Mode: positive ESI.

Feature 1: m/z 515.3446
above 30% of base peak: 515.345 [precursor], 402.261. below 10%: 404.268, 403.262, 276.193 [C15H27NNaO2+].
Assignment: The ion is C28H48N2NaO5+. This ion alone may not settle the call. It comes off at 381 s.

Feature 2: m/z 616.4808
above 30% of base peak: 599.453 [C34H63O8+ loss of NH3], 473.311 [C25H45O8+], 329.162, 327.253 [C19H35O4+], 255.196 [C15H27O3+], 129.055 [C6H9O3+], 111.044 [C6H7O2+]. 10-30%: 616.483 [precursor], 455.298, 201.113 [C10H17O4+].
Assignment: Ion C34H66NO8+, likely [M+NH4]+ of C34H62O8; structure open. Class: Fatty Acyls. It comes off at 644 s.

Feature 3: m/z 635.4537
above 30% of base peak: 635.453 [precursor]. below 10%: 633.432, 510.314, 509.310 [C26H46NaO8+], 383.170 [C17H28NaO8+], 363.254 [C22H35O4+], 341.275, 296.192, 295.192, 111.042 [C4H8NaO2+].
Assignment: Ion C35H64NaO8+, likely [M+Na]+ of C35H64O8; structure open. It comes off at 696 s.

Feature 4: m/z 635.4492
above 30% of base peak: 635.450 [precursor]. below 10%: 633.441, 510.317, 509.307 [C26H46NaO8+], 430.922, 383.162, 363.248 [C20H36NaO4+], 341.271 [C20H37O4+], 295.190 [C17H27O4+], 111.045.
Assignment: Ion C35H64NaO8+, likely [M+Na]+ of C35H64O8; structure open. Class: Fatty Acyls. It comes off at 727 s.

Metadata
Sample origin: Cyanobacteria
Instrument: maXis
Dataset: Cyanobacteria Plate 32 33 34
Accession: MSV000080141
